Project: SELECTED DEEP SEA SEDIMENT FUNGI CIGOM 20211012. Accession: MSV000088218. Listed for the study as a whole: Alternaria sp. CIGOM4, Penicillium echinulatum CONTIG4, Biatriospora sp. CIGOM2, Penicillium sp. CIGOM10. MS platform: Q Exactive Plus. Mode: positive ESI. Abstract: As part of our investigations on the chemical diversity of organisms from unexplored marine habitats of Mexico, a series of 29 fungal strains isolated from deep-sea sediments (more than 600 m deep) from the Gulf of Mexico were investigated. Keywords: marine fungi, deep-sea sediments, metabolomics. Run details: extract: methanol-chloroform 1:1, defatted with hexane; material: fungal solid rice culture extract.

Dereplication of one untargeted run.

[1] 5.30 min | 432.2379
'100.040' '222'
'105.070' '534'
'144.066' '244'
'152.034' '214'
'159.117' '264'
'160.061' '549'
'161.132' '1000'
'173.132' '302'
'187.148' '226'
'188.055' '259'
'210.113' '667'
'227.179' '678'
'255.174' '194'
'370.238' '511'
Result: Ion C24H34NO6+, likely [M+H]+ of C24H33NO6; structure open. Confidence 0.84.
Fragment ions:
  100.040 C4H6NO2+
  105.070 C8H9+
  144.066 C6H10NO3+
  152.034 C7H6NO3+
  160.061 C6H10NO4+
  173.132 C13H17+
  187.148 C14H19+
  188.055 C7H10NO5+
  210.113 C11H16NO3+
  227.179 C17H23+
  255.174 C18H23O+
  370.238 C23H32NO3+

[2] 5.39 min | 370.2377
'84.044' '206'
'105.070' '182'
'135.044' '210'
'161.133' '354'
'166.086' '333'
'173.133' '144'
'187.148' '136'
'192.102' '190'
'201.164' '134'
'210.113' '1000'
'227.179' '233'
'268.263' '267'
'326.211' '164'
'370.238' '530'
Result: Composition C23H32NO3+; not identified further. Confidence 0.93.
Fragment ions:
  84.044 C4H6NO+
  105.070 C8H9+
  135.044 C8H7O2+
  166.086 C9H12NO2+
  173.133 C13H17+
  187.148 C14H19+
  192.102 C11H14NO2+
  201.164 C15H21+
  210.113 C11H16NO3+
  227.179 C17H23+
  326.211 C21H28NO2+
  370.238 precursor

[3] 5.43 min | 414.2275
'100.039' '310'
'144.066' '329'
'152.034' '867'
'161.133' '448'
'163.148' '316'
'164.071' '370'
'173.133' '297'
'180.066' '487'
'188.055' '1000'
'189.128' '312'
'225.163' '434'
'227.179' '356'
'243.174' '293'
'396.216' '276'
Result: Ion C24H32NO5+, likely [M+H]+ of C24H31NO5; structure open. Confidence 0.94.
Fragment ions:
  100.039 C4H6NO2+
  144.066 C6H10NO3+
  152.034 C7H6NO3+
  163.148 C12H19+
  164.071 C9H10NO2+
  173.133 C13H17+
  180.066 C9H10NO3+
  188.055 C7H10NO5+
  189.128 C13H17O+
  225.163 C17H21+
  227.179 C17H23+
  243.174 C17H23O+
  396.216 C24H30NO4+

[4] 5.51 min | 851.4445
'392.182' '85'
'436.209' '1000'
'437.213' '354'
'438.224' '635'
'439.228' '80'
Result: No confident match or formula.

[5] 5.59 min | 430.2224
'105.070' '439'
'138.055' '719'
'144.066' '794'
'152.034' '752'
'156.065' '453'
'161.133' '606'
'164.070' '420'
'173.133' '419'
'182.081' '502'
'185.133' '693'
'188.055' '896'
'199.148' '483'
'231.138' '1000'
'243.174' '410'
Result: Ion C24H32NO6+, likely [M+H]+ of C24H31NO6; structure open. Confidence 0.94.
Fragment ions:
  105.070 C8H9+
  138.055 C7H8NO2+
  144.066 C6H10NO3+
  152.034 C7H6NO3+
  156.065 C7H10NO3+
  164.070 C9H10NO2+
  173.133 C13H17+
  182.081 C9H12NO3+
  185.133 C14H17+
  188.055 C7H10NO5+
  199.148 C15H19+
  231.138 C15H19O2+
  243.174 C17H23O+

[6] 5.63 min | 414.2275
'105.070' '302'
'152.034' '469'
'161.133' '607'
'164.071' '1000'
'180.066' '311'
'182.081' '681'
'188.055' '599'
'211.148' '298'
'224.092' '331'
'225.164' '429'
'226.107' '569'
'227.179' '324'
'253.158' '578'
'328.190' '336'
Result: Ion C24H32NO5+, likely [M+H]+ of C24H31NO5; structure open. Confidence 0.82.
Fragment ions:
  105.070 C8H9+
  152.034 C7H6NO3+
  164.071 C9H10NO2+
  180.066 C9H10NO3+
  182.081 C9H12NO3+
  188.055 C7H10NO5+
  211.148 C16H19+
  224.092 C11H14NO4+
  225.164 C17H21+
  226.107 C11H16NO4+
  227.179 C17H23+
  253.158 C18H21O+
  328.190 C20H26NO3+

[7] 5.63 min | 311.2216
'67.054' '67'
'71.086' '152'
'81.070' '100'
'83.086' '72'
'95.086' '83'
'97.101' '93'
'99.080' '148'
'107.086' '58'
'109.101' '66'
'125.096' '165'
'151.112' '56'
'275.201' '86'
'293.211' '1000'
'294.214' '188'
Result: Composition C18H31O4+; not identified further. Confidence 1.00.
Fragment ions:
  67.054 C5H7+
  71.086 C5H11+
  81.070 C6H9+
  83.086 C6H11+
  95.086 C7H11+
  97.101 C7H13+
  99.080 C6H11O+
  107.086 C8H11+
  109.101 C8H13+
  125.096 C8H13O+
  151.112 C10H15O+
  275.201 C18H27O2+
  293.211 C18H29O3+

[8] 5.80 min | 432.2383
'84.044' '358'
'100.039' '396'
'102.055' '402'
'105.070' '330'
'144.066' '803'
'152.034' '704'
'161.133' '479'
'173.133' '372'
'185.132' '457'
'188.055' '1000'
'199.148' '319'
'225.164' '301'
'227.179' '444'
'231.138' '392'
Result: Ion C24H34NO6+, likely [M+H]+ of C24H33NO6; structure open. Confidence 0.95.
Fragment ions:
  84.044 C4H6NO+
  100.039 C4H6NO2+
  102.055 C4H8NO2+
  105.070 C8H9+
  144.066 C6H10NO3+
  152.034 C7H6NO3+
  173.133 C13H17+
  185.132 C14H17+
  188.055 C7H10NO5+
  199.148 C15H19+
  225.164 C17H21+
  227.179 C17H23+
  231.138 C15H19O2+

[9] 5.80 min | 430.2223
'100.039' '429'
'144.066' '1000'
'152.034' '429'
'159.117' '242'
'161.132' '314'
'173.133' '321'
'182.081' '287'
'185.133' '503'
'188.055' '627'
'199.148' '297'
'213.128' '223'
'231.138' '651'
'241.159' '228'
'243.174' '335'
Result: Ion C24H32NO6+, likely [M+H]+ of C24H31NO6; structure open. Confidence 0.94.
Fragment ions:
  100.039 C4H6NO2+
  144.066 C6H10NO3+
  152.034 C7H6NO3+
  173.133 C13H17+
  182.081 C9H12NO3+
  185.133 C14H17+
  188.055 C7H10NO5+
  199.148 C15H19+
  213.128 C15H17O+
  231.138 C15H19O2+
  241.159 C17H21O+
  243.174 C17H23O+

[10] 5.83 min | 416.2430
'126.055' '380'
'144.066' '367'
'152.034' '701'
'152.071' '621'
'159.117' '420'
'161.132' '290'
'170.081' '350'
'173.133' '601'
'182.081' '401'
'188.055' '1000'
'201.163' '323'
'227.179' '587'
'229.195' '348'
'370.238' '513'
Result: Ion C24H34NO5+, likely [M+H]+ of C24H33NO5; structure open. Confidence 0.95.
Fragment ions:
  126.055 C6H8NO2+
  144.066 C6H10NO3+
  152.034 C7H6NO3+
  152.071 C8H10NO2+
  170.081 C8H12NO3+
  173.133 C13H17+
  182.081 C9H12NO3+
  188.055 C7H10NO5+
  201.163 C15H21+
  227.179 C17H23+
  229.195 C17H25+
  370.238 C23H32NO3+

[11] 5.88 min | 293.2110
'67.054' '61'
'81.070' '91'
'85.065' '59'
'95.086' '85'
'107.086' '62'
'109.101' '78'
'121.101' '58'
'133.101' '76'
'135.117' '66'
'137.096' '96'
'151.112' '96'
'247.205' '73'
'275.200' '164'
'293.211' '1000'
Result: Composition C18H29O3+; not identified further. Confidence 1.00.
Fragment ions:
  67.054 C5H7+
  81.070 C6H9+
  85.065 C5H9O+
  95.086 C7H11+
  107.086 C8H11+
  109.101 C8H13+
  121.101 C9H13+
  133.101 C10H13+
  135.117 C10H15+
  137.096 C9H13O+
  151.112 C10H15O+
  247.205 C17H27O+
  275.200 C18H27O2+
  293.211 precursor

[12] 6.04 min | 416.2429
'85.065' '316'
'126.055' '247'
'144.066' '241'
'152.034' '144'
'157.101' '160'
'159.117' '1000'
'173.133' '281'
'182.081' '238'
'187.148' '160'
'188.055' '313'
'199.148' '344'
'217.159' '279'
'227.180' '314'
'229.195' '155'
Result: Ion C24H34NO5+, likely [M+H]+ of C24H33NO5; structure open. Confidence 0.93.
Fragment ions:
  85.065 C5H9O+
  126.055 C6H8NO2+
  144.066 C6H10NO3+
  152.034 C7H6NO3+
  157.101 C12H13+
  173.133 C13H17+
  182.081 C9H12NO3+
  187.148 C14H19+
  188.055 C7H10NO5+
  199.148 C15H19+
  217.159 C15H21O+
  227.180 C17H23+
  229.195 C17H25+

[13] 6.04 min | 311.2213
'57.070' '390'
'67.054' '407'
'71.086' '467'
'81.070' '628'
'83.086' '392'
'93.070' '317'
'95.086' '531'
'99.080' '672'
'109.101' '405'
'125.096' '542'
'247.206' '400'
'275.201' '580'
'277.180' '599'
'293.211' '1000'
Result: Composition C18H31O4+; not identified further. Confidence 1.00.
Fragment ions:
  57.070 C4H9+
  67.054 C5H7+
  71.086 C5H11+
  81.070 C6H9+
  83.086 C6H11+
  93.070 C7H9+
  95.086 C7H11+
  99.080 C6H11O+
  109.101 C8H13+
  125.096 C8H13O+
  247.206 C17H27O+
  275.201 C18H27O2+
  277.180 C17H25O3+
  293.211 C18H29O3+

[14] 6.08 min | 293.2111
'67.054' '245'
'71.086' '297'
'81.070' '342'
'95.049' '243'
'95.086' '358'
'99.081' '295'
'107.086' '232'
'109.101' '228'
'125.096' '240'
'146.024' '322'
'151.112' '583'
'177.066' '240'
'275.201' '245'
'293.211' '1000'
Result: Composition C18H29O3+; not identified further. Confidence 1.00. May be an in-source fragment of 13.
Fragment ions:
  67.054 C5H7+
  71.086 C5H11+
  81.070 C6H9+
  95.049 C6H7O+
  95.086 C7H11+
  99.081 C6H11O+
  107.086 C8H11+
  109.101 C8H13+
  125.096 C8H13O+
  151.112 C10H15O+
  275.201 C18H27O2+
  293.211 precursor

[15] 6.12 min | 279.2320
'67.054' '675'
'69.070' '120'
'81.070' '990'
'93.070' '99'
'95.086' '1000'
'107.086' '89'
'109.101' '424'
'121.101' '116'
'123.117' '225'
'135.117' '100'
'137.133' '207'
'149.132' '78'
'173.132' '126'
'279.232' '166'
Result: Composition C18H31O2+; not identified further. Confidence 1.00.
Fragment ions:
  67.054 C5H7+
  69.070 C5H9+
  81.070 C6H9+
  93.070 C7H9+
  95.086 C7H11+
  107.086 C8H11+
  109.101 C8H13+
  121.101 C9H13+
  123.117 C9H15+
  135.117 C10H15+
  137.133 C10H17+
  149.132 C11H17+
  279.232 precursor

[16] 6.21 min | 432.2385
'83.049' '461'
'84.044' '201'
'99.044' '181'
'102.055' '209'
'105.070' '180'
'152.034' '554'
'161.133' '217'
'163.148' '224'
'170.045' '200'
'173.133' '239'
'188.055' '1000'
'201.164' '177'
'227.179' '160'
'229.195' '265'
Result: Ion C24H34NO6+, likely [M+H]+ of C24H33NO6; structure open. Confidence 0.94.
Fragment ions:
  83.049 C5H7O+
  84.044 C4H6NO+
  99.044 C5H7O2+
  102.055 C4H8NO2+
  105.070 C8H9+
  152.034 C7H6NO3+
  163.148 C12H19+
  170.045 C7H8NO4+
  173.133 C13H17+
  188.055 C7H10NO5+
  201.164 C15H21+
  227.179 C17H23+
  229.195 C17H25+

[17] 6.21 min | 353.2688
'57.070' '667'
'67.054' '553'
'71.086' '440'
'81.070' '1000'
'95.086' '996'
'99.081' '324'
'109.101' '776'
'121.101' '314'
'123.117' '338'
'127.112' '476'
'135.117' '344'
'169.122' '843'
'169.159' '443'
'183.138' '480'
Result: Composition C21H37O4+; not identified further. Confidence 1.00.
Fragment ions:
  57.070 C4H9+
  67.054 C5H7+
  71.086 C5H11+
  81.070 C6H9+
  95.086 C7H11+
  99.081 C6H11O+
  109.101 C8H13+
  121.101 C9H13+
  123.117 C9H15+
  127.112 C8H15O+
  135.117 C10H15+
  169.122 C10H17O2+
  169.159 C11H21O+
  183.138 C11H19O2+

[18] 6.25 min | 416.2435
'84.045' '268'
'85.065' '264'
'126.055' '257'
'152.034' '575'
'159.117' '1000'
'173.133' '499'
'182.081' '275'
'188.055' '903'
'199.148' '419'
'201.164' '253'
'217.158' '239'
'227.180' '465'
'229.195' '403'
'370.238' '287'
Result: Ion C24H34NO5+, likely [M+H]+ of C24H33NO5; structure open. Confidence 0.94.
Fragment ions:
  84.045 C4H6NO+
  85.065 C5H9O+
  126.055 C6H8NO2+
  152.034 C7H6NO3+
  173.133 C13H17+
  182.081 C9H12NO3+
  188.055 C7H10NO5+
  199.148 C15H19+
  201.164 C15H21+
  217.158 C15H21O+
  227.180 C17H23+
  229.195 C17H25+
  370.238 C23H32NO3+

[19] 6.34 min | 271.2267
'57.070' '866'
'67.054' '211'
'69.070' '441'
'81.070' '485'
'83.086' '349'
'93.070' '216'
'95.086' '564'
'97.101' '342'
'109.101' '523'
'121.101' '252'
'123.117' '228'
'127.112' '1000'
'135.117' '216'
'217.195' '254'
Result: Level 3: related to FA 18:2;O, with -C2H2 (-26.0157 Da). 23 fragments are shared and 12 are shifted. That gives C16H30O3 ([M+H]+). Most simply C2H2 fewer, position undetermined. The scaffold is a hypothesis.
Fragment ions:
  57.070 C4H9+
  67.054 C5H7+
  69.070 C5H9+
  81.070 C6H9+
  83.086 C6H11+
  93.070 C7H9+
  95.086 C7H11+
  97.101 C7H13+
  109.101 C8H13+
  121.101 C9H13+
  123.117 C9H15+
  127.112 C8H15O+
  135.117 C10H15+
  217.195 C16H25+

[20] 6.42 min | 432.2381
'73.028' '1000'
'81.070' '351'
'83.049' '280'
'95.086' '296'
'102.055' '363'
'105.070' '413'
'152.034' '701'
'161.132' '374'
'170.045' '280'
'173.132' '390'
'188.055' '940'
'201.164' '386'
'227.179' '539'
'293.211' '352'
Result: Ion C24H34NO6+, likely [M+H]+ of C24H33NO6; structure open. Confidence 0.93.
Fragment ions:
  73.028 C3H5O2+
  81.070 C6H9+
  83.049 C5H7O+
  95.086 C7H11+
  102.055 C4H8NO2+
  105.070 C8H9+
  152.034 C7H6NO3+
  170.045 C7H8NO4+
  173.132 C13H17+
  188.055 C7H10NO5+
  201.164 C15H21+
  227.179 C17H23+
  293.211 C18H29O3+

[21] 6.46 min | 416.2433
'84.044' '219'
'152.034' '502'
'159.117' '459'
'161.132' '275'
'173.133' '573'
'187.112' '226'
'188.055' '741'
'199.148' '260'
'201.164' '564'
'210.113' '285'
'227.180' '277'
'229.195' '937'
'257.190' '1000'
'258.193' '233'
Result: Ion C24H34NO5+, likely [M+H]+ of C24H33NO5; structure open. Confidence 0.94.
Fragment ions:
  84.044 C4H6NO+
  152.034 C7H6NO3+
  173.133 C13H17+
  187.112 C13H15O+
  188.055 C7H10NO5+
  199.148 C15H19+
  201.164 C15H21+
  210.113 C11H16NO3+
  227.180 C17H23+
  229.195 C17H25+
  257.190 C18H25O+

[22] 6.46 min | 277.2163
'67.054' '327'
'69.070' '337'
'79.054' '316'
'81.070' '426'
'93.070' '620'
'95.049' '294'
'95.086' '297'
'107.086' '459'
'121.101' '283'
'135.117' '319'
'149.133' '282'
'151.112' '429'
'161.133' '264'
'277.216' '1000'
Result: Composition C18H29O2+; not identified further. Confidence 1.00.
Fragment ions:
  67.054 C5H7+
  69.070 C5H9+
  79.054 C6H7+
  81.070 C6H9+
  93.070 C7H9+
  95.049 C6H7O+
  95.086 C7H11+
  107.086 C8H11+
  121.101 C9H13+
  135.117 C10H15+
  149.133 C11H17+
  151.112 C10H15O+
  277.216 precursor

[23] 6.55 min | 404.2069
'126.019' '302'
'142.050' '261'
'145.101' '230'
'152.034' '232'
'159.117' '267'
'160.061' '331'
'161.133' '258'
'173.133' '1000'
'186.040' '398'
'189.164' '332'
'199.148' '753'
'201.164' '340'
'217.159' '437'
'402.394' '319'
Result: Composition C22H30NO6+; not identified further. Confidence 1.00.
Fragment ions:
  126.019 C5H4NO3+
  142.050 C6H8NO3+
  145.101 C11H13+
  152.034 C7H6NO3+
  160.061 C6H10NO4+
  173.133 C13H17+
  186.040 C7H8NO5+
  189.164 C14H21+
  199.148 C15H19+
  201.164 C15H21+
  217.159 C15H21O+

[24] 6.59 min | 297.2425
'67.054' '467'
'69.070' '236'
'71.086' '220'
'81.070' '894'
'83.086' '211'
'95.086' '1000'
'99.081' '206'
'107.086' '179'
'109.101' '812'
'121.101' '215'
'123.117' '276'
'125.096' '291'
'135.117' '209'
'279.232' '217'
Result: Composition C18H33O3+; not identified further. Confidence 1.00.
Fragment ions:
  67.054 C5H7+
  69.070 C5H9+
  71.086 C5H11+
  81.070 C6H9+
  83.086 C6H11+
  95.086 C7H11+
  99.081 C6H11O+
  107.086 C8H11+
  109.101 C8H13+
  121.101 C9H13+
  123.117 C9H15+
  125.096 C8H13O+
  135.117 C10H15+
  279.232 C18H31O2+

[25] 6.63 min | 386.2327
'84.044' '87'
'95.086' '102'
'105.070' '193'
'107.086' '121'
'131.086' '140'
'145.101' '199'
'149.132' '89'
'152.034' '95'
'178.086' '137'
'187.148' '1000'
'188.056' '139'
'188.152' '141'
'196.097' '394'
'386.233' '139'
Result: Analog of Altersetin (CC=CC=CC1C=CC2CC(C)CCC2C1(C)C(O)=C1C(=O)C(C(C)O)N=C1O); mass difference -14.0157, -CH2. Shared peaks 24, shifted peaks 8. So [M+H]+ of C23H31NO4. Probably one CH2 fewer (demethylated form or lower homolog); the site is not known. Treat the relationship as a lead only.
Fragment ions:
  84.044 C4H6NO+
  95.086 C7H11+
  105.070 C8H9+
  107.086 C8H11+
  131.086 C10H11+
  145.101 C11H13+
  149.132 C11H17+
  152.034 C7H6NO3+
  178.086 C10H12NO2+
  187.148 C14H19+
  196.097 C10H14NO3+
  386.233 precursor

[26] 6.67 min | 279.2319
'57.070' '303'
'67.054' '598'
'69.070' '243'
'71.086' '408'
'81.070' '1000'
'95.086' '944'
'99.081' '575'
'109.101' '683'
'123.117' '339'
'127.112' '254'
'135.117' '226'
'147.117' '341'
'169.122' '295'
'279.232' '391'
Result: Composition C18H31O2+; not identified further. Likely class: Fatty Acyls. Confidence 1.00.
Fragment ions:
  57.070 C4H9+
  67.054 C5H7+
  69.070 C5H9+
  71.086 C5H11+
  81.070 C6H9+
  95.086 C7H11+
  99.081 C6H11O+
  109.101 C8H13+
  123.117 C9H15+
  127.112 C8H15O+
  135.117 C10H15+
  147.117 C11H15+
  169.122 C10H17O2+
  279.232 precursor

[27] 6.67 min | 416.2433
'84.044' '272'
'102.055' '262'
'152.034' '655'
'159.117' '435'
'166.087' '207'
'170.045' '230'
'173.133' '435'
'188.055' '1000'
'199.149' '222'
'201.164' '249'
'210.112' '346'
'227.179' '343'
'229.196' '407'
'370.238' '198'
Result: Ion C24H34NO5+, likely [M+H]+ of C24H33NO5; structure open. Confidence 0.95.
Fragment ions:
  84.044 C4H6NO+
  102.055 C4H8NO2+
  152.034 C7H6NO3+
  166.087 C9H12NO2+
  170.045 C7H8NO4+
  173.133 C13H17+
  188.055 C7H10NO5+
  199.149 C15H19+
  201.164 C15H21+
  210.112 C11H16NO3+
  227.179 C17H23+
  229.196 C17H25+
  370.238 C23H32NO3+

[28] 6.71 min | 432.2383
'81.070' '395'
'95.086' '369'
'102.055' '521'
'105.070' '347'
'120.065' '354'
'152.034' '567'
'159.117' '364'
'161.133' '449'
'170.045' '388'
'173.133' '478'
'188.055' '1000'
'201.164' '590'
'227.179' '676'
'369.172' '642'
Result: Ion C24H34NO6+, likely [M+H]+ of C24H33NO6; structure open. Confidence 0.93.
Fragment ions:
  81.070 C6H9+
  95.086 C7H11+
  102.055 C4H8NO2+
  105.070 C8H9+
  120.065 C4H10NO3+
  152.034 C7H6NO3+
  170.045 C7H8NO4+
  173.133 C13H17+
  188.055 C7H10NO5+
  201.164 C15H21+
  227.179 C17H23+

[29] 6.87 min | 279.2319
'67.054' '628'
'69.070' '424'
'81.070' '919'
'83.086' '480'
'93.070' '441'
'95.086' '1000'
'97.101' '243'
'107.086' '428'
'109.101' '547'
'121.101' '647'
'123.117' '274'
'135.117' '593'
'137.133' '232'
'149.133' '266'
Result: Composition C18H31O2+; not identified further. Likely class: Fatty Acyls. Confidence 1.00.
Fragment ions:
  67.054 C5H7+
  69.070 C5H9+
  81.070 C6H9+
  83.086 C6H11+
  93.070 C7H9+
  95.086 C7H11+
  97.101 C7H13+
  107.086 C8H11+
  109.101 C8H13+
  121.101 C9H13+
  123.117 C9H15+
  135.117 C10H15+
  137.133 C10H17+
  149.133 C11H17+

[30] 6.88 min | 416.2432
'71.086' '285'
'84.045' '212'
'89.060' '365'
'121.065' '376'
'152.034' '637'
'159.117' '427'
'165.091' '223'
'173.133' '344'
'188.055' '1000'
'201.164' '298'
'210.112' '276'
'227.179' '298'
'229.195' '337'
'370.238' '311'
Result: Composition C24H34NO5+; not identified further. Confidence 1.00.
Fragment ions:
  71.086 C5H11+
  84.045 C4H6NO+
  121.065 C8H9O+
  152.034 C7H6NO3+
  165.091 C10H13O2+
  173.133 C13H17+
  188.055 C7H10NO5+
  201.164 C15H21+
  210.112 C11H16NO3+
  227.179 C17H23+
  229.195 C17H25+
  370.238 C23H32NO3+
